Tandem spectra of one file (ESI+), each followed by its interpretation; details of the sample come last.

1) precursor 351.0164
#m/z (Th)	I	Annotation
70.0652	58
72.0807	46
84.0805	73
137.0233	71	C7H5O3+
213.0540	174	C13H9O3+
269.0436	690	C15H9O5+
271.0597	999	C15H11O5+
310.8293	52
333.0054	573	C15H9O7S+
333.1422	88
351.0152	216	C15H11O8S+ precursor
What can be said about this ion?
C15H11O8S+; most likely C15H10O8S as [M+H]+. No structure assigned. (p = 0.91). tR 188 s.
Possible structures for C15H10O8S [M+H]+ (probability): O=c1c(-c2ccc(O)c(S(=O)(=O)O)c2)coc2cc(O)cc(O)c12, p=11% | O=c1c(-c2ccc(O)c(S(=O)(=O)O)c2O)coc2cc(O)ccc12 (in silico), p=5% | none of these, p=84%

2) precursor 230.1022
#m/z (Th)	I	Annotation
70.0651	399	C4H8N+
86.0963	639	C5H12N+
87.0440	82	C4H7O2+
87.0996	110
116.0705	999	C5H10NO2+
117.0739	156
184.0966	363	C9H14NO3+
212.0914	358	C10H14NO4+
230.1015	60	C10H16NO5+ precursor
Annotation?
C10H16NO5+; most likely C10H15NO5 as [M+H]+. No structure assigned. Class: Carboxylic acids and derivatives. (p = 0.99). tR 191 s.
Possible structures for C10H15NO5 [M+H]+ (probability): 1-(4-carboxybutanoyl)pyrrolidine-2-carboxylic acid, O=C(O)CCCC(=O)N1CCCC1C(=O)O, p=16% | CC(CC(=O)O)C(=O)N1CCCC1C(=O)O, p=16% | 1-[(3R)-3-carboxybutanoyl]pyrrolidine-2-carboxylic acid, CC(CC(=O)N1CCCC1C(=O)O)C(=O)O, p=16% | none of these, p=52%

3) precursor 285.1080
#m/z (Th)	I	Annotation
82.0650	65	C5H8N+
84.0807	408	C5H10N+
130.0864	62	C6H12NO2+
134.0963	999	C9H12N+
178.0861	82	C10H12NO2+
197.1281	384	C10H17N2O2+
239.1025	72	C11H15N2O4+
Best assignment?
Best formula C12H16N2O6 as [M+H]+; not identified further. tR 195 s.

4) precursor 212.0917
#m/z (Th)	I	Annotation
70.0651	389	C4H8N+
87.0442	52	C4H7O2+
114.0549	163	C5H8NO2+
116.0702	117	C5H10NO2+
184.0965	999	C9H14NO3+
212.0913	666	C10H14NO4+ precursor
Annotation?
Composition C10H14NO4+; not identified further. Class: Carboxylic acids and derivatives. (p = 0.99). tR 196 s.

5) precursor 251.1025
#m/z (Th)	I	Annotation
106.0650	77	C7H8N+
132.0121	32
133.0757	166	C8H9N2+
147.0915	93	C9H11N2+
163.0866	233	C9H11N2O+
175.0861	58	C10H11N2O+
177.0656	37	C9H9N2O2+
189.0653	114	C10H9N2O2+
203.0818	57	C11H11N2O2+
205.0976	124	C11H13N2O2+
207.0760	446	C10H11N2O3+
221.0912	47	C11H13N2O3+
233.0916	471	C12H13N2O3+
251.1023	999	C12H15N2O4+ precursor
What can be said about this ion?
Composition C12H15N2O4+; not identified further. (p = 1.00). tR 196 s.

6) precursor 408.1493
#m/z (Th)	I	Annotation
60.0445	125	C2H6NO+
79.0541	109	C6H7+
81.0333	54	C5H5O+
84.0443	43	C4H6NO+
85.0284	51	C4H5O2+
95.0490	75	C6H7O+
96.0441	54	C5H6NO+
105.0335	61	C7H5O+
106.0653	86	C7H8N+
107.0491	79	C7H7O+
108.0442	50	C6H6NO+
109.0285	43	C6H5O2+
122.0599	169	C7H8NO+
123.0439	118	C7H7O2+
132.0443	73	C8H6NO+
133.0286	42	C8H5O2+
134.0362	107	C8H6O2+•
134.0595	124	C8H8NO+
135.0444	41	C8H7O2+
136.0392	127	C7H6NO2+
138.0551	47	C7H8NO2+
150.0548	290	C8H8NO2+
151.0388	528	C8H7O3+
160.0390	54	C9H6NO2+
164.0705	49	C9H10NO2+
178.0496	240	C9H8NO3+
179.0337	999	C9H7O4+
182.0446	126	C8H8NO4+
196.0602	201	C9H10NO4+
220.0602	78	C11H10NO4+
238.0703	239
298.0915	74	C13H16NO7+
316.1021	68	C13H18NO8+
340.1017	63	C15H18NO8+
358.1127	423	C15H20NO9+
Which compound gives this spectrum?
Composition C16H26NO11+; not identified further. Class: Organooxygen compounds. (p = 0.99). tR 198 s.

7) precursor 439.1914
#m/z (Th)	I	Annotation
60.0445	116	C2H6NO+
72.0804	51	C4H10N+
79.0541	59	C6H7+
81.0335	83	C5H5O+
84.0444	58	C4H6NO+
84.0806	175	C5H10N+
85.0282	78	C4H5O2+
91.0611	62
96.0443	89	C5H6NO+
98.0598	57	C5H8NO+
106.0652	114	C7H8N+
108.0440	56	C6H6NO+
112.0388	79	C5H6NO2+
122.0598	113	C7H8NO+
134.0365	47
134.0594	60	C8H8NO+
136.0389	144	C7H6NO2+
138.0548	69	C7H8NO2+
140.0696	50	C7H10NO2+
150.0548	215	C8H8NO2+
151.0386	228	C8H7O3+
160.0399	54	C9H6NO2+
160.8880	45
178.0500	353	C9H8NO3+
179.0337	357	C9H7O4+
182.0442	265	C8H8NO4+
196.0599	375	C9H10NO4+
238.0704	219	C11H12NO5+
256.0790	88
298.0920	170
316.1012	346
334.1138	61	C13H20NO9+
358.1122	999	C15H20NO9+
376.1227	734	C15H22NO10+
394.1349	81	C15H24NO11+
425.7072	50
Annotation?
C17H31N2O11+; most likely C17H27NO11 as [M+NH4]+. No structure assigned. (p = 0.90). tR 199 s.

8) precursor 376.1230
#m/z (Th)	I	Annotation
60.0445	207	C2H6NO+
79.0541	196	C6H7+
80.0493	135	C5H6N+
81.0333	254	C5H5O+
85.0282	161	C4H5O2+
95.0490	151	C6H7O+
96.0442	120	C5H6NO+
98.0599	155	C5H8NO+
106.0652	225	C7H8N+
107.0491	104	C7H7O+
108.0443	144	C6H6NO+
122.0599	370	C7H8NO+
123.0439	212	C7H7O2+
126.0548	113	C6H8NO2+
128.0342	104	C5H6NO3+
132.0443	178	C8H6NO+
133.0278	105	C8H5O2+
134.0598	269	C8H8NO+
136.0392	224	C7H6NO2+
138.0546	156	C7H8NO2+
150.0549	698	C8H8NO2+
151.0385	584	C8H7O3+
160.0389	121	C9H6NO2+
168.0653	117	C8H10NO3+
178.0495	532	C9H8NO3+
179.0335	999	C9H7O4+
182.0448	287	C8H8NO4+
196.0601	580	C9H10NO4+
197.0449	163	C9H9O5+
220.0593	149
238.0704	497	C11H12NO5+
256.0809	203	C11H14NO6+
298.0932	159
316.1025	366	C13H18NO8+
358.1120	217	C15H20NO9+
376.1222	443	C15H22NO10+ precursor
Which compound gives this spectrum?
Composition C15H22NO10+; not identified further. (p = 1.00). tR 199 s.

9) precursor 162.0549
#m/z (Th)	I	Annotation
89.0383	23	C7H5+
91.0543	7	C7H7+
106.0651	9	C7H8N+
116.0493	147	C8H6N+
116.9719	6
134.0598	112	C8H8NO+
144.0442	132	C9H6NO+
162.0547	999	C9H8NO2+ precursor
Annotation?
C9H8NO2+; most likely C9H7NO2 as [M+H]+. No structure assigned. (p = 0.96). tR 199 s.
Possible structures for C9H7NO2 [M+H]+ (probability): Quinoline-4,8-diol, Oc1ccnc2c(O)cccc12, p=6% | quinoline-2,6-diol, Oc1ccc2nc(O)ccc2c1, p=5% | 1,5-isoquinolinediol, O=c1[nH]ccc2c(O)cccc12, p=4% | 4,6-Dihydroxyquinoline, O=c1cc[nH]c2ccc(O)cc12, p=4% | none of these, p=81%

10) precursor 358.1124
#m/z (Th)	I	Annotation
60.0445	156	C2H6NO+
70.0650	109	C4H8N+
79.0539	178	C6H7+
81.0334	63	C5H5O+
84.0442	121	C4H6NO+
85.0282	104	C4H5O2+
94.0651	70	C6H8N+
95.0492	111	C6H7O+
96.0442	142	C5H6NO+
105.0334	135	C7H5O+
106.0651	187	C7H8N+
107.0490	176	C7H7O+
108.0440	79	C6H6NO+
110.0600	64	C6H8NO+
122.0601	298	C7H8NO+
123.0438	136	C7H7O2+
132.0444	182	C8H6NO+
134.0360	119	C8H6O2+•
134.0598	293	C8H8NO+
135.0435	69	C8H7O2+
136.0392	435	C7H6NO2+
138.0545	127	C7H8NO2+
140.0345	74	C6H6NO3+
150.0550	464	C8H8NO2+
151.0388	638	C8H7O3+
160.0396	80	C9H6NO2+
178.0496	482	C9H8NO3+
179.0336	999	C9H7O4+
182.0439	336	C8H8NO4+
196.0602	329	C9H10NO4+
220.0599	114	C11H10NO4+
238.0706	284	C11H12NO5+
256.0807	68	C11H14NO6+
298.0926	172	C13H16NO7+
316.1022	120	C13H18NO8+
358.1139	186	C15H20NO9+ precursor
What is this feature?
Composition C15H20NO9+; not identified further. (p = 1.00). tR 200 s.

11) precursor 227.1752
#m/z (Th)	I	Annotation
55.0544	130	C4H7+
83.0854	73	C6H11+
100.1119	999	C6H14N+
209.1646	157	C12H21N2O+
227.1749	365	C12H23N2O2+ precursor
Identity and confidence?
Composition C12H23N2O2+; not identified further. (p = 1.00). tR 201 s.

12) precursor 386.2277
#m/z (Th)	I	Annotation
83.0603	94	C4H7N2+
95.0602	118	C5H7N2+
110.0712	881	C5H8N3+
112.0864	68	C5H10N3+
156.0767	132	C6H10N3O2+
340.2233	211	C17H30N3O4+
386.2272	999	C18H32N3O6+ precursor
Annotation?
Tentative composition C18H32N3O6+. (p = 0.89). tR 203 s.

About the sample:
Organism: Mus musculus
Instrument: Q Exactive
Preparation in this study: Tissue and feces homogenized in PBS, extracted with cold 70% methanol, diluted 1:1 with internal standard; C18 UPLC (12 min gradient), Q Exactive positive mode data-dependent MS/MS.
Extract: 70% methanol
Material: feces
Genotype: Baat knockout
Data set: BAAT knockout mouse metabolome
Accession: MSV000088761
